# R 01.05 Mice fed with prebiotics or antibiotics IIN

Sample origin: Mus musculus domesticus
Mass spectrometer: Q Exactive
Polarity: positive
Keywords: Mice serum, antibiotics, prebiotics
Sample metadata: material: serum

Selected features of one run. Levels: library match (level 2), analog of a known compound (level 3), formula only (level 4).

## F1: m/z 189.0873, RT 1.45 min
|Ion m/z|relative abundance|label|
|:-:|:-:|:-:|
|55.055|16||
|56.050|653|C3H6N+|
|58.066|187|C3H8N+|
|70.066|62|C4H8N+|
|74.061|46|C3H8NO+|
|84.045|26||
|90.056|19||
|102.056|999|C4H8NO2+ loss of C3H5NO2|
|114.056|35||
|130.050|35||
|130.074|40||
|143.082|31||
|145.098|23||
|189.088|184|C7H13N2O4+ (precursor)|
Interpretation: The ion is C7H13N2O4+. Possibly formed in the source.

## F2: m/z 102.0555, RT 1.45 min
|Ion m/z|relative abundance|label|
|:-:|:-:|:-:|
|56.050|228|C3H6N+ loss of CH2O2|
|56.966|267||
|57.034|204|C3H5O+ loss of CH3NO|
|57.071|13||
|58.066|26||
|60.045|91|C2H6NO+ loss of C2H2O|
|61.041|39||
|74.061|92|C3H8NO+ loss of CO|
|84.045|110|C4H6NO+ loss of H2O|
|85.029|999|C4H5O2+ loss of NH3|
|97.008|27||
|102.056|185|C4H8NO2+ (precursor)|
Interpretation: The ion is C4H8NO2+. Possibly formed in the source.

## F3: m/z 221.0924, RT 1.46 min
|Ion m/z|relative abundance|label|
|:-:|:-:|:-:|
|57.071|31||
|68.890|20||
|82.030|25||
|94.066|52|C6H8N+|
|130.066|541|C9H8N+ loss of C2H5NO3|
|132.045|318|C8H6NO+ loss of C3H7NO2|
|148.076|53|C9H10NO+ loss of C2H3NO2|
|157.076|244|C10H9N2+ loss of CH2O2 + H2O|
|158.060|677|C10H8NO+ loss of CH5NO2|
|175.087|999|C10H11N2O+ loss of CH2O2|
|186.055|24||
|203.082|27||
|204.066|38||
|221.092|180|C11H13N2O3+ (precursor)|
Interpretation: Ion C11H13N2O3+, likely [M+H]+ of C11H12N2O3; structure open. Likely class: Indoles and derivatives.
Structure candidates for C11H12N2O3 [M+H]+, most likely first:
- 38% Oxindolylalanine, NC(CC1C(=O)Nc2ccccc21)C(=O)O
- 4% O=C(O)C1CC2c3ccccc3NOC2N1
- 4% 2-(3-amino-2-oxo-3,4-dihydro-1H-quinolin-4-yl)acetic acid, NC1C(=O)Nc2ccccc2C1CC(=O)O
- 3% O=C(O)C1CC2(O)c3ccccc3NC2N1
- 51% something else

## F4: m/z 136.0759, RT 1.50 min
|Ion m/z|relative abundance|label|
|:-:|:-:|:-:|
|91.055|999|C7H7+ loss of CH3NO|
|107.050|36||
|118.066|56|C8H8N+ loss of H2O|
|119.050|385|C8H7O+ loss of NH3|
|136.076|582|C8H10NO+ (precursor)|
Interpretation: The ion is C8H10NO+. Possibly formed in the source.

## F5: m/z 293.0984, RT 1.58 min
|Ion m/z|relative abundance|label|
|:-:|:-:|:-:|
|56.050|143|C3H6N+|
|56.900|16||
|60.045|102|C2H6NO+|
|74.061|192|C3H8NO+|
|86.061|234|C4H8NO+|
|88.040|135|C3H6NO2+|
|102.056|75|C4H8NO2+|
|104.072|24|C4H10NO2+|
|114.056|123|C5H8NO2+|
|132.066|769|C5H10NO3+|
|152.838|17||
|160.061|999|C6H10NO4+|
|247.092|19||
|293.098|365|C10H17N2O8+ (precursor)|
Interpretation: C10H16N2O8, seen as [M+H]+. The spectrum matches EDTA, O=C(O)CN(CCN(CC(=O)O)CC(=O)O)CC(=O)O (MSI level 2). Belongs to Organic acids and derivatives > Carboxylic acids and derivatives.

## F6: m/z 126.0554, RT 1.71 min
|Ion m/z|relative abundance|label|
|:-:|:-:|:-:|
|53.039|153|C4H5+ loss of C2H3NO2|
|55.019|135|C3H3O+ loss of C3H5NO|
|55.055|58|C4H7+ loss of C2HNO2|
|71.050|103|C4H7O+ loss of C2HNO|
|80.050|306|C5H6N+ loss of CH2O2|
|81.071|47||
|84.960|71||
|98.061|65|C5H8NO+ loss of CO|
|108.045|999|C6H6NO+ loss of H2O|
|126.055|642|C6H8NO2+ (precursor)|
Interpretation: Ion C6H8NO2+, likely [M+H]+ of C6H7NO2; structure open.
Structure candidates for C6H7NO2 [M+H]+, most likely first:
- 18% 4-Aminocatechol, Nc1ccc(O)c(O)c1
- 9% 4-aminobenzene-1,3-diol, Nc1ccc(O)cc1O
- 5% 3-iminocyclohexane-1,2-dione, N=C1CCCC(=O)C1=O
- 5% 2-aminobenzene-1,3-diol, Nc1c(O)cccc1O
- 4% aminohydroquinone, Nc1cc(O)ccc1O
- 59% something else

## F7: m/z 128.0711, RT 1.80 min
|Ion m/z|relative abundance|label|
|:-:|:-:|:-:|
|50.967|53||
|55.019|68|C3H3O+ loss of C3H7NO|
|55.055|330|C4H7+ loss of C2H3NO2|
|57.046|170||
|58.066|76|C3H8N+ loss of C3H2O2|
|62.031|56||
|65.008|57||
|69.009|101||
|82.066|999|C5H8N+ loss of CH2O2|
|83.086|124||
|100.025|62||
|100.076|212|C5H10NO+ loss of CO|
|110.061|187|C6H8NO+ loss of H2O|
|128.071|890|C6H10NO2+ (precursor)|
Interpretation: The ion is C6H10NO2+. Likely class: Carboxylic acids and derivatives.

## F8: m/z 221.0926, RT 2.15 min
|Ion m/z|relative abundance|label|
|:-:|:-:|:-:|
|57.071|61|C4H9+|
|94.066|46|C6H8N+|
|120.134|28||
|125.003|48||
|130.065|623|C9H8N+ loss of C2H5NO3|
|132.045|341|C8H6NO+ loss of C3H7NO2|
|137.096|32||
|157.077|456|C10H9N2+ loss of CH2O2 + H2O|
|158.060|668|C10H8NO+ loss of CH5NO2|
|175.018|94||
|175.087|999|C10H11N2O+ loss of CH2O2|
|193.030|64||
|203.082|477|C11H11N2O2+ loss of H2O|
|221.093|133|C11H13N2O3+ (precursor)|
Interpretation: Ion C11H13N2O3+, likely [M+H]+ of C11H12N2O3; structure open.
Structure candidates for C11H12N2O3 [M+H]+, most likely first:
- 37% Oxindolylalanine, NC(CC1C(=O)Nc2ccccc21)C(=O)O
- 4% O=C(O)C1CC2c3ccccc3NOC2N1
- 4% 2-(3-amino-2-oxo-3,4-dihydro-1H-quinolin-4-yl)acetic acid, NC1C(=O)Nc2ccccc2C1CC(=O)O
- 3% O=C(O)C1CC2(O)c3ccccc3NC2N1
- 52% something else

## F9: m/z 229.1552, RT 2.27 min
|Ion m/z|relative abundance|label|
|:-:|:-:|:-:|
|58.066|96|C3H8N+|
|60.082|128|C3H10N+|
|67.055|22|C5H7+|
|69.072|20||
|70.066|331|C4H8N+|
|95.086|26|C7H11+|
|121.880|23||
|124.076|48|C7H10NO+|
|142.087|223|C7H12NO2+ loss of C4H9NO|
|210.986|57||
|229.155|999|C11H21N2O3+ (precursor)|
Interpretation: The ion is C11H21N2O3+. Likely class: Carboxylic acids and derivatives.
Structure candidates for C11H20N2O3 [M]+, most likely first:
- 30% Tmap, CC(C(=O)N1CCCC1C(=O)[O-])[N+](C)(C)C
- 70% something else

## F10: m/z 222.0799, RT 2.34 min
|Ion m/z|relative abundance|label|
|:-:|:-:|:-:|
|57.034|68|C3H5O+|
|58.066|28||
|60.020|19||
|61.012|33||
|69.039|37||
|85.029|755|C4H5O2+|
|99.045|107|C5H7O2+|
|127.039|48|C6H7O3+ loss of C2H9NOS|
|132.083|21||
|145.050|999|C6H9O4+ loss of C2H7NS|
|147.885|22||
|205.054|267|C8H13O4S+ loss of NH3|
|222.080|45|C8H16NO4S+ (precursor)|
Interpretation: The ion is C8H16NO4S+.

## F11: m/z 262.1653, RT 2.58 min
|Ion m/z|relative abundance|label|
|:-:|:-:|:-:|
|52.959|13||
|59.003|11||
|59.050|115|C3H7O+|
|60.082|166|C3H10N+|
|82.900|12||
|85.029|999|C4H5O2+|
|88.945|14||
|109.992|13||
|144.103|19||
|145.050|108|C6H9O4+|
|185.082|17||
|198.171|12||
|200.810|15||
|262.165|511|C12H24NO5+ (precursor)|
Interpretation: Level 3: CAR 5:0;O | C12H23NO5 | [M+H]+.

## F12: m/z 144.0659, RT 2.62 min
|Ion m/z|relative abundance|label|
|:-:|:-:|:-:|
|53.040|80|C4H5+ loss of C2H5NO3|
|55.019|154|C3H3O+ loss of C3H7NO2|
|56.050|55|C3H6N+ loss of C3H4O3|
|57.035|79|C3H5O+ loss of C3H5NO2|
|67.916|48||
|70.066|92|C4H8N+ loss of C2H2O3|
|71.050|291|C4H7O+ loss of C2H3NO2|
|81.034|84|C5H5O+ loss of CH5NO2|
|85.029|61|C4H5O2+ loss of C2H5NO|
|98.061|999|C5H8NO+ loss of CH2O2|
|98.097|264||
|99.045|604|C5H7O2+ loss of CH3NO|
|127.040|183|C6H7O3+ loss of NH3|
|144.066|422|C6H10NO3+ (precursor)|
Interpretation: The ion is C6H10NO3+.

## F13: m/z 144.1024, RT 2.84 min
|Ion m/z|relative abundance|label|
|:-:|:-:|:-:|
|53.040|109|C4H5+ loss of C3H9NO2|
|55.019|83|C3H3O+ loss of C4H11NO|
|55.055|76|C4H7+ loss of C3H7NO2|
|57.034|114|C3H5O+ loss of C4H9NO|
|70.066|102|C4H8N+ loss of C3H6O2|
|71.050|388|C4H7O+ loss of C3H7NO|
|81.034|132|C5H5O+ loss of C2H9NO|
|81.071|108|C6H9+ loss of CH5NO2|
|85.029|127|C4H5O2+ loss of C3H9N|
|98.061|119|C5H8NO+ loss of C2H6O|
|98.097|468|C6H12N+ loss of CH2O2|
|99.045|999|C5H7O2+ loss of C2H7N|
|127.039|223||
|144.102|311|C7H14NO2+ (precursor)|
Interpretation: The ion is C7H14NO2+.

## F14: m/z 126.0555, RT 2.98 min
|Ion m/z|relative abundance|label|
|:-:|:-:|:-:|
|53.040|141|C4H5+ loss of C2H3NO2|
|55.019|119|C3H3O+ loss of C3H5NO|
|56.050|49|C3H6N+ loss of C3H2O2|
|56.966|53||
|67.945|70||
|67.949|114||
|71.050|72|C4H7O+ loss of C2HNO|
|80.050|312|C5H6N+ loss of CH2O2|
|81.034|74|C5H5O+ loss of CH3NO|
|84.960|188||
|87.061|47||
|99.045|61|C5H7O2+ loss of HCN|
|108.045|999|C6H6NO+ loss of H2O|
|126.055|582|C6H8NO2+ (precursor)|
Interpretation: Ion C6H8NO2+, likely [M+H]+ of C6H7NO2; structure open.
Structure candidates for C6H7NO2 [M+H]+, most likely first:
- 18% 4-Aminocatechol, Nc1ccc(O)c(O)c1
- 9% 4-aminobenzene-1,3-diol, Nc1ccc(O)cc1O
- 5% 3-iminocyclohexane-1,2-dione, N=C1CCCC(=O)C1=O
- 5% 2-aminobenzene-1,3-diol, Nc1c(O)cccc1O
- 4% aminohydroquinone, Nc1cc(O)ccc1O
- 59% something else

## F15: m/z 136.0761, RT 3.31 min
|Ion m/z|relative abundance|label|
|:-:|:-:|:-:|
|55.935|621||
|72.938|177||
|90.948|221||
|91.055|342|C7H7+ loss of CH3NO|
|118.066|999|C8H8N+ loss of H2O|
|136.076|724|C8H10NO+ (precursor)|
Interpretation: The ion is C8H10NO+. Possibly formed in the source.

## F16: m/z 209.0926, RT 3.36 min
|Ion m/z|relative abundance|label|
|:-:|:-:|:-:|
|74.025|225|C2H4NO2+|
|94.066|999|C6H8N+|
|99.008|123|C4H3O3+|
|104.050|38|C7H6N+|
|118.066|217|C8H8N+ loss of C2H5NO3|
|120.045|255|C7H6NO+ loss of C3H7NO2|
|132.045|75|C8H6NO+ loss of C2H7NO2|
|136.076|315|C8H10NO+ loss of C2H3NO2|
|146.060|544|C9H8NO+ loss of CH5NO2|
|150.055|195|C8H8NO2+ loss of C2H5NO|
|163.087|66|C9H11N2O+ loss of CH2O2|
|174.056|180|C10H8NO2+ loss of H2O + NH3|
|192.066|445|C10H10NO3+ loss of NH3|
|209.093|53|C10H13N2O3+ (precursor)|
Interpretation: [M+H]+ of Kynurenine (C10H12N2O3); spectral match. c1ccc(C(=O)CC(N)C(=O)O)c(N)c1

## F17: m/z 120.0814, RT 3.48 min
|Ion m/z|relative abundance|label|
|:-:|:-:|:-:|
|56.050|48|C3H6N+ loss of C5H4|
|61.041|17||
|68.945|26||
|74.061|45||
|78.998|28||
|91.055|42|C7H7+ loss of CH3N|
|93.071|105|C7H9+ loss of HCN|
|97.008|103||
|103.055|323|C8H7+ loss of NH3|
|120.081|999|C8H10N+ (precursor)|
Interpretation: The ion is C8H10N+.

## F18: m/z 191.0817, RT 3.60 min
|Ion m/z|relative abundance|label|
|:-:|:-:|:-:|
|65.992|30||
|105.963|152||
|116.967|65||
|134.061|84|C8H8NO+ loss of C2H3NO|
|139.982|86||
|146.060|120|C9H8NO+ loss of CH3NO|
|149.952|34||
|162.055|999|C9H8NO2+ loss of CH3N|
|167.978|100||
|173.072|171|C10H9N2O+ loss of H2O|
|174.055|223|C10H8NO2+ loss of NH3|
|185.919|28||
|191.082|172|C10H11N2O2+ (precursor)|
Interpretation: The ion is C10H11N2O2+.

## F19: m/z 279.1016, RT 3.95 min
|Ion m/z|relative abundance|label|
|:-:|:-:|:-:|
|56.050|761|C3H6N+|
|61.012|321|C2H5S+|
|84.045|739|C4H6NO+|
|87.027|51|C4H7S+|
|102.056|77|C4H8NO2+|
|104.054|658|C4H10NS+|
|130.050|139|C5H8NO3+|
|133.032|596|C5H9O2S+|
|149.024|128||
|150.059|999|C5H12NO2S+|
|168.066|65||
|216.069|62||
|262.076|48|C10H16NO5S+ loss of NH3|
|279.102|324|C10H19N2O5S+ (precursor)|
Interpretation: gamma-Glutamylmethionine, C10H18N2O5S, [M+H]+, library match (level 2). SMILES CSCCC(NC(=O)CCC(N)C(=O)O)C(=O)O

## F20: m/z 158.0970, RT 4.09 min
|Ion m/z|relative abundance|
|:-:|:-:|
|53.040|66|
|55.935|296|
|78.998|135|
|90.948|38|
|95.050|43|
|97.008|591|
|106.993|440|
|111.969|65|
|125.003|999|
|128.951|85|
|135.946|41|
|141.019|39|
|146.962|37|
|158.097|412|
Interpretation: Not annotated.

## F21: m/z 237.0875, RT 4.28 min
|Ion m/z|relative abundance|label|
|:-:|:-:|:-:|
|94.066|605|C6H8N+|
|99.008|145|C4H3O3+|
|118.066|444|C8H8N+|
|120.045|189|C7H6NO+|
|132.045|119|C8H6NO+|
|136.076|999|C8H10NO+|
|146.060|984|C9H8NO+ loss of C2H5NO3|
|150.055|263|C8H8NO2+ loss of C3H5NO2|
|164.071|179|C9H10NO2+ loss of C2H3NO2|
|174.055|691|C10H8NO2+ loss of CH5NO2|
|192.066|684|C10H10NO3+ loss of CH3NO|
|202.050|277|C11H8NO3+ loss of H2O + NH3|
|220.061|325|C11H10NO4+ loss of NH3|
|237.087|166|C11H13N2O4+ (precursor)|
Interpretation: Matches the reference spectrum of Formylkynurenine. Formula C11H12N2O4, ion [M+H]+, structure NC(CC(=O)c1ccccc1NC=O)C(=O)O.

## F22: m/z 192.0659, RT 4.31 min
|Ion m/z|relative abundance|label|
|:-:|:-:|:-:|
|54.019|34||
|94.066|379|C6H8N+ loss of C4H2O3|
|99.008|217|C4H3O3+ loss of C6H7N|
|104.050|190|C7H6N+ loss of C3H4O3|
|107.960|73||
|116.967|41||
|118.066|69|C8H8N+ loss of C2H2O3|
|128.020|57||
|132.045|137|C8H6NO+ loss of C2H4O2|
|146.060|999|C9H8NO+ loss of CH2O2|
|150.055|256|C8H8NO2+ loss of C2H2O|
|168.977|45||
|174.055|263|C10H8NO2+ loss of H2O|
|192.065|174|C10H10NO3+ (precursor)|
Interpretation: The ion is C10H10NO3+. Possibly formed in the source.

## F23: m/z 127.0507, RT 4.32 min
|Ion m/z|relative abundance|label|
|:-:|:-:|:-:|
|53.040|32||
|54.035|29|C3H4N+ loss of C2H3NO2|
|55.019|61||
|55.055|10||
|56.050|52|C3H6N+ loss of C2HNO2|
|56.053|10||
|71.050|46||
|81.034|17||
|82.030|27|C4H4NO+ loss of CH3NO|
|84.045|101|C4H6NO+ loss of HNCO|
|99.045|15||
|109.040|79|C5H5N2O+ loss of H2O|
|110.024|276|C5H4NO2+ loss of NH3|
|127.051|999|C5H7N2O2+ (precursor)|
Interpretation: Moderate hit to Thymine, c1nc(O)nc(O)c1C; C5H6N2O2 as [M+H]+. The formula is firmer than the structure. Belongs to Organoheterocyclic compounds / Diazines.

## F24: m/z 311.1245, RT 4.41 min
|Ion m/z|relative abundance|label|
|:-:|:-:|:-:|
|84.045|761|C4H6NO+|
|91.055|97|C7H7+ benzyl/tropylium|
|95.050|66|C6H7O+|
|119.050|289|C8H7O+|
|123.045|384|C7H7O2+|
|130.051|102|C5H8NO3+|
|136.076|999|C8H10NO+ tyrosine immonium|
|147.045|161|C9H7O2+|
|165.055|723|C9H9O3+|
|182.082|759|C9H12NO3+|
|202.087|114|C12H12NO2+|
|248.091|67||
|294.098|71|C14H16NO6+ loss of NH3|
|311.124|510|C14H19N2O6+ (precursor)|
Interpretation: C14H18N2O6, seen as [M+H]+. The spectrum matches Glutamyltyrosine, NC(CCC(O)=NC(Cc1ccc(O)cc1)C(=O)O)C(=O)O (MSI level 2). Class: Organic acids and derivatives / Carboxylic acids and derivatives.

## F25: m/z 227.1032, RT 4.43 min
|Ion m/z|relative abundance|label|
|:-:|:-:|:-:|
|53.003|16||
|55.935|21||
|56.050|55|C3H6N+|
|69.071|10||
|70.066|828|C4H8N+ pyrrolinium (proline/pyrrolidine immonium)|
|84.045|921|C4H6NO+|
|116.071|999|C5H10NO2+|
|128.952|11||
|159.947|11||
|163.941|18||
|181.098|108|C9H13N2O2+ loss of CH2O2|
|186.200|10||
|209.093|80|C10H13N2O3+ loss of H2O|
|227.103|341|C10H15N2O4+ (precursor)|
Interpretation: C10H14N2O4, seen as [M+H]+. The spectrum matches PyroGlu-Pro, O=C1CCC(C(=O)N2CCCC2C(=O)O)N1 (MSI level 2).

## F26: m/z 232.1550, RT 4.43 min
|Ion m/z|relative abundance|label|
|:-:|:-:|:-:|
|57.034|15||
|60.082|131|C3H10N+|
|85.029|999|C4H5O2+|
|86.097|13||
|144.102|13||
|173.081|98|C8H13O4+ loss of C3H9N|
|232.155|266|C11H22NO4+ (precursor)|
Interpretation: acylcarnitine; CAR 4:0; C11H21NO4; [M+H]+.

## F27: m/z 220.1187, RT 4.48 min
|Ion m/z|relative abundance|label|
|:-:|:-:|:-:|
|57.071|95|C4H9+|
|59.050|65|C3H7O+|
|70.030|76|C3H4NO+|
|72.045|128|C3H6NO+|
|85.066|83|C5H9O+|
|90.056|999|C3H8NO2+|
|95.050|59|C6H7O+|
|98.024|115|C4H4NO2+|
|116.035|115|C4H6NO3+|
|124.076|92|C7H10NO+ loss of C2H8O4|
|142.087|56|C7H12NO2+ loss of C2H6O3|
|184.098|140|C9H14NO3+ loss of 2 H2O|
|202.108|235|C9H16NO4+ loss of H2O|
|220.116|297||
Interpretation: C9H17NO5, seen as [M+H]+. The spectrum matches pantothenic acid, CC(C)(CO)C(O)C(=O)NCCC(=O)O (MSI level 2). Class: Organooxygen compounds.

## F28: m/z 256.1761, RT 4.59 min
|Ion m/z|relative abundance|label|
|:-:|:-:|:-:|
|89.060|999|C4H9O2+|
|133.086|391|C6H13O3+|
|141.145|20||
|151.097|43|C6H15O4+|
|177.112|52|C8H17O4+ loss of C2H9NO2|
|195.124|21||
|199.886|23||
|239.149|659|C10H23O6+ loss of NH3|
|250.223|25||
Interpretation: [M+NH4]+ of C10H22O6: pentaethylene glycol, OCCOCCOCCOCCOCCO. Likely class: Organooxygen compounds.
Structure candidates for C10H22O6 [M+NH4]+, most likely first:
- 91% pentaethylene glycol, OCCOCCOCCOCCOCCO
- 9% something else

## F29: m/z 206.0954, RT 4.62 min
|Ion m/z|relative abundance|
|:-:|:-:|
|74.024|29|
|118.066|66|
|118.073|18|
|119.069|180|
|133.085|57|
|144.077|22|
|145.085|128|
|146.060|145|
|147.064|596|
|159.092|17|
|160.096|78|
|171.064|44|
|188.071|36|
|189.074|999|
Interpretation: Not annotated.

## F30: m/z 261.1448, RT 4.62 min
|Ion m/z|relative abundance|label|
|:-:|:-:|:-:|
|56.050|38|C3H6N+|
|69.071|79||
|84.045|490|C4H6NO+|
|86.097|999|C5H12N+|
|102.055|15|C4H8NO2+|
|130.050|100|C5H8NO3+|
|132.102|451|C6H14NO2+|
|170.117|20||
|198.112|92||
|240.757|14||
|244.118|84|C11H18NO5+ loss of NH3|
Interpretation: [M+H]+, C11H20N2O5, CC(C)CC(NC(=O)CCC(N)C(=O)O)C(=O)O, gamma-Glutamylleucine [level 2] No standard was run, so an isomer is possible. Class: Carboxylic acids and derivatives.

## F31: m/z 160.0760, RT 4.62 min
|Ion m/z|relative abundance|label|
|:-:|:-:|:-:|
|60.045|15||
|74.061|16||
|91.055|22||
|93.037|15||
|115.055|40|C9H7+ loss of CH3NO|
|117.058|96||
|118.066|999|C8H8N+ loss of C2H2O|
|130.066|58|C9H8N+ loss of CH2O|
|131.069|75||
|132.081|487|C9H10N+ loss of CO|
|133.085|255||
|142.065|25||
|143.069|57||
|160.076|704|C10H10NO+ (precursor)|
Interpretation: Ion C10H10NO+, likely [M+H]+ of C10H9NO; structure open. Likely class: Indoles and derivatives.
Structure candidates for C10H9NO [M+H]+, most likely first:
- 29% Indole-3-acetaldehyde, O=CCc1c[nH]c2ccccc12
- 71% something else

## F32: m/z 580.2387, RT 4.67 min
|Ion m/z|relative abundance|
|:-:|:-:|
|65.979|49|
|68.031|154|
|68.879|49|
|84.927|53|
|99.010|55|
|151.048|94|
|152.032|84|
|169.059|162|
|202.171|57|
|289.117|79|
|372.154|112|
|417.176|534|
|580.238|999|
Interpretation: No confident match or formula.

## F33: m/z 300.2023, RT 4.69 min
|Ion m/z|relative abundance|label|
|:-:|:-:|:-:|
|70.066|22||
|73.065|19||
|86.097|19||
|87.045|31||
|89.060|999|C4H9O2+|
|111.143|23||
|113.071|76||
|120.081|29||
|133.086|393|C6H13O3+|
|141.066|82||
|177.112|100||
|254.151|26||
|283.176|896|C12H27O7+ loss of NH3|
|292.199|19||
Interpretation: [M+NH4]+ of C12H26O7: Hexaethylene glycol, OCCOCCOCCOCCOCCOCCO. Likely class: Organooxygen compounds.
Structure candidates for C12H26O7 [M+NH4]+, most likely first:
- 92% Hexaethylene glycol, OCCOCCOCCOCCOCCOCCO
- 8% something else
